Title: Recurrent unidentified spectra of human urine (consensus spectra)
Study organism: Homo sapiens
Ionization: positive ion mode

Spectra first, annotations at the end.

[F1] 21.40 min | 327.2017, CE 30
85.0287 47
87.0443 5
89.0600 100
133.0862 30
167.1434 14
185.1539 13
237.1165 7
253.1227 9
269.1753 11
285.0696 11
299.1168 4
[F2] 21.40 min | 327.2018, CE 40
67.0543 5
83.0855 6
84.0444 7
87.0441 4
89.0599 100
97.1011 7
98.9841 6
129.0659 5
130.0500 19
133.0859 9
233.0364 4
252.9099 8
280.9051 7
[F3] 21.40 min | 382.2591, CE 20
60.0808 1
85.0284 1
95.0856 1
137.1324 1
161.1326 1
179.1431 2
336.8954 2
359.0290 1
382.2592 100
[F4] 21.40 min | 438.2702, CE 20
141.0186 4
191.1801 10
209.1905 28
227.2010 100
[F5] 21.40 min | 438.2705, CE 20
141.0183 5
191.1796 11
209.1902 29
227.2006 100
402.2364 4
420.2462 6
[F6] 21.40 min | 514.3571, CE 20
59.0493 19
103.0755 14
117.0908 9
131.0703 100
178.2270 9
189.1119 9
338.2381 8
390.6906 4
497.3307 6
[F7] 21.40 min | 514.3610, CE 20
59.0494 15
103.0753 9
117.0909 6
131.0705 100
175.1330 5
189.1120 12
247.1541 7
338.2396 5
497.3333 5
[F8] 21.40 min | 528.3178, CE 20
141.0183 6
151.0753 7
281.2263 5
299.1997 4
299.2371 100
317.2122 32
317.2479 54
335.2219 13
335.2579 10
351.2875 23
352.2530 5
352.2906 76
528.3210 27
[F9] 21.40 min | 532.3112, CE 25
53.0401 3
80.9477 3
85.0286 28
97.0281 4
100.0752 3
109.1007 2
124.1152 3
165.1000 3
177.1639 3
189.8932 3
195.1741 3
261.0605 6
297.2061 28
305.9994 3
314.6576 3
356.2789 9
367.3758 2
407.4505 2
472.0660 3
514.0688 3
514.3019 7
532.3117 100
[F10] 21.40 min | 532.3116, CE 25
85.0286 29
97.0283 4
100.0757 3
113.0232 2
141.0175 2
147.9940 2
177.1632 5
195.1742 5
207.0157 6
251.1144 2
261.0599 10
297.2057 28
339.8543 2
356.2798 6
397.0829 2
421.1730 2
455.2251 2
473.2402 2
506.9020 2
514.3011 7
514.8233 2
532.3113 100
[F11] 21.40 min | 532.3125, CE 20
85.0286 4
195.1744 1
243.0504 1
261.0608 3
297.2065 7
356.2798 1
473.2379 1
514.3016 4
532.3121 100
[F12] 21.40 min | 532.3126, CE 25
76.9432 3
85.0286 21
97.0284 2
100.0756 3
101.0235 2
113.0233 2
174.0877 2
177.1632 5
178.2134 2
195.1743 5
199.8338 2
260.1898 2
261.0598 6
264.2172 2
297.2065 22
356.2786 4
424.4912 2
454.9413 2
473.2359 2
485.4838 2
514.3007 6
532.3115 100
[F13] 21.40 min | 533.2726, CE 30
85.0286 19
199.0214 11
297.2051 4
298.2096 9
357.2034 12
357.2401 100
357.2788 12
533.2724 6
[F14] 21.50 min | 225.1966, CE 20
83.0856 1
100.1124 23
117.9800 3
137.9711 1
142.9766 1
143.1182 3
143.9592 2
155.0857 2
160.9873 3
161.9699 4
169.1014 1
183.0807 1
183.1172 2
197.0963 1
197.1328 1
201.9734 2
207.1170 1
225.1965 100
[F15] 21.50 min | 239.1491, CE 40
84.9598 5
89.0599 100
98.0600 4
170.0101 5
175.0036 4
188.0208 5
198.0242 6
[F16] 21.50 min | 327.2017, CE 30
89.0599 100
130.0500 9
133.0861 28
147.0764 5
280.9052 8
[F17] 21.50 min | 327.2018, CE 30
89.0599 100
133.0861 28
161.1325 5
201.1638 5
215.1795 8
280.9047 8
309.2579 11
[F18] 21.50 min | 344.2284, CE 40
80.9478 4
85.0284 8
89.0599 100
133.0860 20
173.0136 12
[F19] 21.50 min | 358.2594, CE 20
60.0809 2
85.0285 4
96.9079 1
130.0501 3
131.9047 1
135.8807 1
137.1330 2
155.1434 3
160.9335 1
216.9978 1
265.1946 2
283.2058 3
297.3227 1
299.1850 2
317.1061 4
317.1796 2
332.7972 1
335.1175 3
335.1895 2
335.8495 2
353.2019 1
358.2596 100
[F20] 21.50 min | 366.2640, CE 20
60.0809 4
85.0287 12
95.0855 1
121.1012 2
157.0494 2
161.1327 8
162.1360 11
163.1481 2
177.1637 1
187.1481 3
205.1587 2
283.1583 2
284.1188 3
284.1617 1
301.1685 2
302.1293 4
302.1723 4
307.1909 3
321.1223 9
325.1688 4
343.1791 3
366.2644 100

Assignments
F1 (327.2017): C14H30O8, seen as [M+H]+; assigned to heptaethylene glycol, OCCOCCOCCOCCOCCOCCOCCO. Class: Organooxygen compounds.
Candidates for C14H30O8 [M+H]+, with the chance of each: heptaethylene glycol, OCCOCCOCCOCCOCCOCCOCCO, p=1.00 | not listed, p=0.00
Annotated peaks: m/z 185.1539 C11H21O2+ | m/z 167.1434 C11H19O+ | m/z 133.0862 C6H13O3+ from *CCOCCOCCO | m/z 89.0600 C4H9O2+ from *CCOCCO | m/z 87.0443 C4H7O2+ | m/z 85.0287 C4H5O2+
F2 (327.2018): C14H30O8, seen as [M+H]+; assigned to heptaethylene glycol, OCCOCCOCCOCCOCCOCCOCCO. Class: Organooxygen compounds.
Candidates for C14H30O8 [M+H]+, with the chance of each: heptaethylene glycol, OCCOCCOCCOCCOCCOCCOCCO, p=0.94 | not listed, p=0.06
Annotated peaks: m/z 133.0859 C6H13O3+ from *CCOCCOCCO | m/z 97.1011 C7H13+ | m/z 89.0599 C4H9O2+ from *CCOCCO | m/z 87.0441 C4H7O2+ | m/z 83.0855 C6H11+ | m/z 67.0543 C5H7+
F3 (382.2591): Lipid: CAR 14:3;O (C21H35NO5, [M+H]+).
Annotated peaks: m/z 382.2592 C21H36NO5+ (precursor) | m/z 179.1431 C12H19O+ | m/z 161.1326 C12H17+ | m/z 137.1324 C10H17+ | m/z 95.0856 C7H11+ | m/z 85.0284 C4H5O2+ | m/z 60.0808 C3H10N+
F4 (438.2702): Likely formula C20H36O9 ([M+NH4]+, ion C20H40NO9+).
Annotated peaks: m/z 227.2010 C14H27O2+ | m/z 209.1905 C14H25O+ | m/z 191.1801 C14H23+ | m/z 141.0186 C6H5O4+
F5 (438.2705): Likely formula C20H36O9 ([M+NH4]+, ion C20H40NO9+). Class: Fatty Acyls.
Annotated peaks: m/z 227.2006 C14H27O2+ | m/z 209.1902 C14H25O+ | m/z 191.1796 C14H23+ | m/z 141.0183 C6H5O4+
F6 (514.3571): Likely formula C24H48O10 ([M+NH4]+, ion C24H52NO10+).
Candidates for C24H48O10 [M+NH4]+, with the chance of each: CC(O)COC(C)COC(C)COC(C)COC(C)COC(C)COC(C)COC(C)C(=O)O (in silico), p=0.16 | CC(O)COC(C)COC(C)COC(C)C(=O)OC(C)COC(C)COC(C)COC(C)CO, p=0.08 | CC(O)COC(C)COC(C)COC(C)COC(C)COC(C)COC(C)COCCC(=O)O, p=0.04 | not listed, p=0.72
Annotated peaks: m/z 189.1119 C9H17O4+ | m/z 131.0703 C6H11O3+ | m/z 117.0908 C6H13O2+ | m/z 103.0755 C5H11O2+ | m/z 59.0493 C3H7O+
F7 (514.3610): Likely formula C24H48O10 ([M+NH4]+, ion C24H52NO10+).
Candidates for C24H48O10 [M+NH4]+, with the chance of each: CC(O)COC(C)COC(C)COC(C)COC(C)COC(C)COC(C)COC(C)C(=O)O (in silico), p=0.16 | CC(O)COC(C)COC(C)COC(C)C(=O)OC(C)COC(C)COC(C)COC(C)CO, p=0.08 | CC(O)COC(C)COC(C)COC(C)COC(C)COC(C)COC(C)COCCC(=O)O, p=0.04 | not listed, p=0.72
Annotated peaks: m/z 497.3333 C24H49O10+ (NH3 lost) | m/z 247.1541 C12H23O5+ | m/z 189.1120 C9H17O4+ | m/z 175.1330 C9H19O3+ | m/z 131.0705 C6H11O3+ | m/z 117.0909 C6H13O2+ | m/z 103.0753 C5H11O2+ | m/z 59.0494 C3H7O+
F8 (528.3178): Likely formula C27H42O9 ([M+NH4]+, ion C27H46NO9+). This ion alone may not settle the call.
Annotated peaks: m/z 528.3210 C27H46NO9+ (precursor) | m/z 335.2579 C21H35O3+ | m/z 335.2219 C20H31O4+ | m/z 317.2479 C21H33O2+ | m/z 317.2122 C20H29O3+ | m/z 299.2371 C21H31O+ | m/z 281.2263 C21H29+ | m/z 151.0753 C9H11O2+ | m/z 141.0183 C6H5O4+
F9 (532.3112): The ion is C26H46NO10+.
Annotated peaks: m/z 532.3117 C26H46NO10+ (precursor) | m/z 514.3019 C26H44NO9+ (H2O lost) | m/z 297.2061 C17H29O4+ | m/z 261.0605 C10H13O8+ | m/z 195.1741 C13H23O+ | m/z 177.1639 C13H21+ | m/z 109.1007 C8H13+ | m/z 100.0752 C5H10NO+ | m/z 97.0281 C5H5O2+ | m/z 85.0286 C4H5O2+
F10 (532.3116): The ion is C26H46NO10+.
Annotated peaks: m/z 532.3113 C26H46NO10+ (precursor) | m/z 514.3011 C26H44NO9+ (H2O lost) | m/z 473.2402 C23H37O10+ (C3H9N lost) | m/z 356.2798 C20H38NO4+ | m/z 297.2057 C17H29O4+ | m/z 207.0157 C9H5NO5+• | m/z 195.1742 C13H23O+ | m/z 177.1632 C13H21+ | m/z 141.0175 C6H5O4+ | m/z 113.0232 C5H5O3+ | m/z 100.0757 C5H10NO+ | m/z 97.0283 C5H5O2+ | m/z 85.0286 C4H5O2+
F11 (532.3125): The ion is C26H46NO10+.
Annotated peaks: m/z 532.3121 C26H46NO10+ (precursor) | m/z 514.3016 C26H44NO9+ (H2O lost) | m/z 473.2379 C23H37O10+ (C3H9N lost) | m/z 356.2798 C20H38NO4+ | m/z 297.2065 C17H29O4+ | m/z 261.0608 C10H13O8+ | m/z 243.0504 C10H11O7+ | m/z 195.1744 C13H23O+ | m/z 85.0286 C4H5O2+
F12 (532.3126): The ion is C26H46NO10+.
Annotated peaks: m/z 532.3115 C26H46NO10+ (precursor) | m/z 514.3007 C26H44NO9+ (H2O lost) | m/z 297.2065 C17H29O4+ | m/z 264.2172 C13H30NO4+ | m/z 195.1743 C13H23O+ | m/z 177.1632 C13H21+ | m/z 113.0233 C5H5O3+ | m/z 101.0235 C4H5O3+ | m/z 100.0756 C5H10NO+ | m/z 97.0284 C5H5O2+ | m/z 85.0286 C4H5O2+
F13 (533.2726): Likely formula C27H42O9 ([M+Na]+, ion C27H42NaO9+).
Candidates for C27H42O9 [M+Na]+, with the chance of each: 17alpha-hydroxypregnanolone glucuronide, CC(=O)C1(O)CCC2C3CCC4CC(OC5OC(C(=O)O)C(O)C(O)C5O)CCC4(C)C3CCC21C, p=0.09 | CC12CCC(O)CC1CCC1C2CCC2(C)C(C(=O)COC3OC(C(=O)O)C(O)C(O)C3O)CCC12, p=0.05 | not listed, p=0.86
Annotated peaks: m/z 533.2724 C27H42NaO9+ (precursor) | m/z 357.2788 C24H37O2+ | m/z 357.2401 C21H34NaO3+ | m/z 357.2034 C20H30NaO4+ | m/z 297.2051 C15H30NaO4+ | m/z 199.0214 C6H8NaO6+ | m/z 85.0286 C4H5O2+
F14 (225.1966): Likely formula C13H24N2O ([M+H]+, ion C13H25N2O+). Class: Organic carbonic acids and derivatives.
Candidates for C13H24N2O [M+H]+, with the chance of each: Dicyclohexylurea, O=C(NC1CCCCC1)NC1CCCCC1, p=0.42 | not listed, p=0.58
Annotated peaks: m/z 225.1965 C13H25N2O+ (precursor) | m/z 143.1182 C7H15N2O+ (C6H10 lost) | m/z 100.1124 C6H14N+ | m/z 83.0856 C6H11+
F15 (239.1491): The ion is C10H23O6+. Possibly formed in the source.
Annotated peaks: m/z 89.0599 C4H9O2+
F16 (327.2017): C14H30O8, seen as [M+H]+; assigned to heptaethylene glycol, OCCOCCOCCOCCOCCOCCOCCO.
Candidates for C14H30O8 [M+H]+, with the chance of each: heptaethylene glycol, OCCOCCOCCOCCOCCOCCOCCO, p=0.94 | not listed, p=0.06
Annotated peaks: m/z 133.0861 C6H13O3+ from *CCOCCOCCO | m/z 89.0599 C4H9O2+ from *CCOCCO
F17 (327.2018): C14H30O8, seen as [M+H]+; assigned to heptaethylene glycol, OCCOCCOCCOCCOCCOCCOCCO.
Candidates for C14H30O8 [M+H]+, with the chance of each: heptaethylene glycol, OCCOCCOCCOCCOCCOCCOCCO, p=0.95 | not listed, p=0.05
Annotated peaks: m/z 161.1325 C12H17+ | m/z 133.0861 C6H13O3+ from *CCOCCOCCO | m/z 89.0599 C4H9O2+ from *CCOCCO
F18 (344.2284): C14H30O8, seen as [M+NH4]+; assigned to heptaethylene glycol, OCCOCCOCCOCCOCCOCCOCCO. Class: Organooxygen compounds.
Candidates for C14H30O8 [M+NH4]+, with the chance of each: heptaethylene glycol, OCCOCCOCCOCCOCCOCCOCCO, p=0.96 | not listed, p=0.04
Annotated peaks: m/z 133.0860 C6H13O3+ from *CCOCCOCCO | m/z 89.0599 C4H9O2+ from *CCOCCO | m/z 85.0284 C4H5O2+
F19 (358.2594): CAR 12:1;O, C19H35NO5, [M+H]+; acylcarnitine by its class-specific fragments.
Annotated peaks: m/z 358.2596 C19H36NO5+ (precursor) | m/z 299.1850 C16H27O5+ (C3H9N lost) | m/z 155.1434 C10H19O+ | m/z 137.1330 C10H17+ | m/z 130.0501 C5H8NO3+ | m/z 85.0285 C4H5O2+ | m/z 60.0809 C3H10N+
F20 (366.2640): acylcarnitine; CAR 14:3; C21H35NO4; [M+H]+.
Annotated peaks: m/z 366.2644 C21H36NO4+ (precursor) | m/z 307.1909 C18H27O4+ (C3H9N lost) | m/z 205.1587 C14H21O+ | m/z 187.1481 C14H19+ | m/z 177.1637 C13H21+ | m/z 163.1481 C12H19+ | m/z 161.1327 C12H17+ | m/z 157.0494 C7H9O4+ | m/z 121.1012 C9H13+ | m/z 95.0855 C7H11+ | m/z 85.0287 C4H5O2+ | m/z 60.0809 C3H10N+
